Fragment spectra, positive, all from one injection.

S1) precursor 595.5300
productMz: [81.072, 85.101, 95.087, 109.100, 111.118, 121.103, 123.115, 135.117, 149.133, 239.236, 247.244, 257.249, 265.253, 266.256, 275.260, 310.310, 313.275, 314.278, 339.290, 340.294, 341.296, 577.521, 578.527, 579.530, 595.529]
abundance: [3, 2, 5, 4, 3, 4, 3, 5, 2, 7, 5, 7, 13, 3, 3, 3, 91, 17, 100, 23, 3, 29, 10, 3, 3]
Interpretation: Best ion formula, uncertain: C37H71O5+. Observed at 663 s.
Peak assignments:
- 595.529 C37H71O5+ precursor
- 577.521 C37H69O4+
- 339.290 C21H39O3+
- 313.275 C19H37O3+
- 265.253 C18H33O+
- 257.249 C16H33O2+
- 247.244 C18H31+
- 239.236 C16H31O+
- 135.117 C10H15+
- 95.087 C7H11+

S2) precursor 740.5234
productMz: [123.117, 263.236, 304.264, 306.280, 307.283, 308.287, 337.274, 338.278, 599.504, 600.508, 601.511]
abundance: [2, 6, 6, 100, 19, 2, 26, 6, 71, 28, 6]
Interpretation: [M+H]+ of PE 36:4, C41H74NO8P (rule-based lipid annotation). Observed at 789 s.
Peak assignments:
- 599.504 C39H67O4+
- 337.274 C21H37O3+
- 306.280 C20H36NO+
- 304.264 C20H34NO+
- 263.236 C18H31O+

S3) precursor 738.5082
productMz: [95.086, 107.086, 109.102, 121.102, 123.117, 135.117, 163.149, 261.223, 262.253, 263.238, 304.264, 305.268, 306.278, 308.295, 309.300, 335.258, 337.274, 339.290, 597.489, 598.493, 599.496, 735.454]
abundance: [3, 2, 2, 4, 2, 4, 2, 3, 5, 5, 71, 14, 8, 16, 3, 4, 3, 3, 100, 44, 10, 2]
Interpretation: Level 3: PE 36:5 | C41H72NO8P | [M+H]+. Only the total of carbons and double bonds is known. Observed at 608 s.
Peak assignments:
- 597.489 C39H65O4+
- 308.295 C20H38NO+
- 306.278 C20H36NO+
- 304.264 C20H34NO+
- 263.238 C18H31O+
- 262.253 C18H32N+
- 121.102 C9H13+

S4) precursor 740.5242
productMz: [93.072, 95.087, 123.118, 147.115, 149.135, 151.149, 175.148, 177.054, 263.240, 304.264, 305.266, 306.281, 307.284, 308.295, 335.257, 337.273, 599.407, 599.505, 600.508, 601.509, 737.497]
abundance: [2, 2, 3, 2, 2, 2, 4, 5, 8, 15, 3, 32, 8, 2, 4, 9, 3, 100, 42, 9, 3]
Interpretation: PE 36:4, C41H74NO8P, [M+H]+; phosphatidylethanolamine by its class-specific fragments. Only the total of carbons and double bonds is known. Observed at 677 s.
Peak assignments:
- 599.505 C39H67O4+
- 337.273 C21H37O3+
- 306.281 C20H36NO+
- 304.264 C20H34NO+

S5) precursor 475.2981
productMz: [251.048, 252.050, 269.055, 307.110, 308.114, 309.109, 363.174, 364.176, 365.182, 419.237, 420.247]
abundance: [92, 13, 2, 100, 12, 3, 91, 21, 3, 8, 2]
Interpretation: Likely formula C28H43O4P ([M+H]+, ion C28H44O4P+). Estimated probability 0.90. Observed at 630 s.
Candidates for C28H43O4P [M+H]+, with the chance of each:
- bis(2,4-ditert-butylphenyl) hydrogen phosphate, CC(C)(C)c1ccc(OP(=O)(O)Oc2ccc(C(C)(C)C)cc2C(C)(C)C)c(C(C)(C)C)c1 0.30
- bis(2,6-ditert-butylphenyl) hydrogen phosphate, CC(C)(C)c1cccc(C(C)(C)C)c1OP(=O)(O)Oc1c(C(C)(C)C)cccc1C(C)(C)C 0.07
- CC(C)(C)CC(C)(C)c1ccc(OP(=O)(O)Oc2ccc(C(C)(C)CC(C)(C)C)cc2)cc1 0.04
- bis(3,5-ditert-butylphenyl) hydrogen phosphate, CC(C)(C)c1cc(OP(=O)(O)Oc2cc(C(C)(C)C)cc(C(C)(C)C)c2)cc(C(C)(C)C)c1 0.03
- something else 0.56
Peak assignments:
- 419.237 C24H36O4P+
- 363.174 C20H28O4P+
- 307.110 C16H20O4P+
- 251.048 C12H12O4P+

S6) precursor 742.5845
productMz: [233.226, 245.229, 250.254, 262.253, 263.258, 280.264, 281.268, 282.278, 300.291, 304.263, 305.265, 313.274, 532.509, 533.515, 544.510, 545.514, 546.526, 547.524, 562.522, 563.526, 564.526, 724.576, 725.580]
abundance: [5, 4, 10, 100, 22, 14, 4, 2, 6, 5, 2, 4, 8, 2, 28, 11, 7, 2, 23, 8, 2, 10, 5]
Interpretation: Likely formula C42H79NO9 ([M+H]+, ion C42H80NO9+). Class: Sphingolipids. Estimated probability 1.00. Observed at 631 s.
Peak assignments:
- 724.576 C42H78NO8+
- 562.522 C36H68NO3+
- 546.526 C36H68NO2+
- 544.510 C36H66NO2+
- 532.509 C35H66NO2+
- 304.263 C20H34NO+
- 300.291 C18H38NO2+
- 280.264 C18H34NO+
- 262.253 C18H32N+
- 250.254 C17H32N+
- 233.226 C17H29+

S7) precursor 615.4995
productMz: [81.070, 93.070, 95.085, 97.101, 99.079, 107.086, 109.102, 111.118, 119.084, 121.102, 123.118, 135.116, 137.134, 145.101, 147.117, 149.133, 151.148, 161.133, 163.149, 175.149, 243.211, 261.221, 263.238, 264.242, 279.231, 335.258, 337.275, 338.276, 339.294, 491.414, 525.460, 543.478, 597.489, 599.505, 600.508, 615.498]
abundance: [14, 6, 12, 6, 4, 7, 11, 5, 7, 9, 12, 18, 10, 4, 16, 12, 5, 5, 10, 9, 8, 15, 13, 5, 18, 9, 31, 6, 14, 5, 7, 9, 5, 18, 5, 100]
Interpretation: Composition C39H67O5+; not identified further. This ion alone may not settle the call. Estimated probability 0.97. Observed at 651 s.
Peak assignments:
- 615.498 C39H67O5+ precursor
- 597.489 C39H65O4+
- 543.478 C36H63O3+
- 337.275 C21H37O3+
- 335.258 C21H35O3+
- 279.231 C18H31O2+
- 263.238 C18H31O+
- 261.221 C18H29O+
- 243.211 C18H27+
- 175.149 C13H19+
- 163.149 C12H19+
- 161.133 C12H17+
- 151.148 C11H19+
- 149.133 C11H17+
- 147.117 C11H15+
- 145.101 C11H13+
- 121.102 C9H13+
- 111.118 C8H15+
- 109.102 C8H13+
- 107.086 C8H11+
- 97.101 C7H13+
- 95.085 C7H11+
- 93.070 C7H9+
- 81.070 C6H9+

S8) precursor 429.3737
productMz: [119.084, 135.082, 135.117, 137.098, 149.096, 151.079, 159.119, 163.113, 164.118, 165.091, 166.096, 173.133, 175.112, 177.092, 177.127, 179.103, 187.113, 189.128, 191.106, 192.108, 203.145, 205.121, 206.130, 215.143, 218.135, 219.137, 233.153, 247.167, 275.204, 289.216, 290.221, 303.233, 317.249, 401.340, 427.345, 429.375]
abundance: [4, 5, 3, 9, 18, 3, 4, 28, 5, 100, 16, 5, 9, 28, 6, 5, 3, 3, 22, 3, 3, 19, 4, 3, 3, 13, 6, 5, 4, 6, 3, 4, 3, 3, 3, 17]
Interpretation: Composition C29H49O2+; not identified further. Class: Prenol lipids. Estimated probability 0.99. Observed at 634 s.
Candidates, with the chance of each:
- Cc1c(C)c2c(c(C)c1O)C=CC(C)(CCCC(C)CCCC(C)CCCC(C)C)O2 as [M+H]+ 0.12
- Tocopherylquinone, CC1=C(C)C(=O)C(CCC(C)(O)CCCC(C)CCCC(C)CCCC(C)C)=C(C)C1=O as [M+H-H2O]+ 0.09
- Cc1c(C)c2c(c(C)c1O)CCC(C)(CCCC(C)CCCC(C)CCCC(C)(C)O)O2 as [M+H-H2O]+ 0.04
- 13-hydroxy-alpha-tocopherol, Cc1c(C)c2c(c(C)c1O)CCC(C)(CCCC(C)CCCC(C)CCCC(C)CO)O2 as [M+H-H2O]+ 0.03
- something else 0.72
Peak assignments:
- 429.375 C29H49O2+ precursor
- 289.216 C19H29O2+
- 233.153 C15H21O2+
- 191.106 C12H15O2+
- 177.127 C12H17O+
- 177.092 C11H13O2+
- 175.112 C12H15O+
- 173.133 C13H17+
- 165.091 C10H13O2+
- 149.096 C10H13O+
- 135.082 C9H11O+

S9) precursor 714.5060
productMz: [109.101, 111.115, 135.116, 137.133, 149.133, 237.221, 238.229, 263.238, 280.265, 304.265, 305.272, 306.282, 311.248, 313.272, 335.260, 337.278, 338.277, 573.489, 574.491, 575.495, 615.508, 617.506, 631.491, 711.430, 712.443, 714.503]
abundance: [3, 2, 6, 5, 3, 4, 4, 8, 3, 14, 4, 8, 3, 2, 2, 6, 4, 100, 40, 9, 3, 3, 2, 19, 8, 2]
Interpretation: phosphatidylethanolamine; PE 34:3; C39H72NO8P; [M+H]+. Only the total of carbons and double bonds is known. Observed at 635 s.
Peak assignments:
- 714.503 C39H73NO8P+ precursor
- 573.489 C37H65O4+
- 304.265 C20H34NO+
- 263.238 C18H31O+
- 137.133 C10H17+

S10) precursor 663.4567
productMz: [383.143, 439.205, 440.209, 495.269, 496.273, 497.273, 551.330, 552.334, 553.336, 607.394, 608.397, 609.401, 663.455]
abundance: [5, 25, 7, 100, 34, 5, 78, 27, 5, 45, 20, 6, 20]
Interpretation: [M+H]+ of Tris(2,4-di-tert-butylphenyl)phosphate (C42H63O4P); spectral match. CC(C)(C)c1ccc(OP(=O)(Oc2ccc(C(C)(C)C)cc2C(C)(C)C)Oc2ccc(C(C)(C)C)cc2C(C)(C)C)c(C(C)(C)C)c1 Regioisomers cannot be ruled out by MS2. Observed at 711 s.
Peak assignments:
- 663.455 C42H64O4P+ precursor
- 607.394 C38H56O4P+
- 551.330 C34H48O4P+
- 495.269 C30H40O4P+
- 439.205 C26H32O4P+
- 383.143 C22H24O4P+

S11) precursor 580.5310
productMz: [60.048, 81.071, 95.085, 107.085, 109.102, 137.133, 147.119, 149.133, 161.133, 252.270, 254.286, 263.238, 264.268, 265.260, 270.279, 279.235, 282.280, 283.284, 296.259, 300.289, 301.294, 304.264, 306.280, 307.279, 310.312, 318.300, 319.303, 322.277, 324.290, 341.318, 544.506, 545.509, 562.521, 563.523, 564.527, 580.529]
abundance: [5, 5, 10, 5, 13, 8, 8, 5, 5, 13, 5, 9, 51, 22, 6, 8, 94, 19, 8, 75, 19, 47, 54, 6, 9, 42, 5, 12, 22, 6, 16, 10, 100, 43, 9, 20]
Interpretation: Likely formula C36H69NO4 ([M+H]+, ion C36H70NO4+). Estimated probability 0.97. Observed at 639 s.
Peak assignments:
- 580.529 C36H70NO4+ precursor
- 562.521 C36H68NO3+
- 324.290 C20H38NO2+
- 318.300 C18H40NO3+
- 310.312 C20H40NO+
- 306.280 C20H36NO+
- 304.264 C20H34NO+
- 300.289 C18H38NO2+
- 296.259 C18H34NO2+
- 282.280 C18H36NO+
- 270.279 C17H36NO+
- 264.268 C18H34N+
- 263.238 C18H31O+
- 254.286 C17H36N+
- 252.270 C17H34N+
- 161.133 C12H17+
- 149.133 C11H17+
- 137.133 C10H17+
- 109.102 C8H13+
- 107.085 C8H11+
- 95.085 C7H11+
- 81.071 C6H9+

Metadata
Source given for the study: food metagenome
Mass spectrometer: maXis
Extract: ethanol-water
Method: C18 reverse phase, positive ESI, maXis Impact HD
Material: food
Study: GFOP - Food - Plate1-26;28
MassIVE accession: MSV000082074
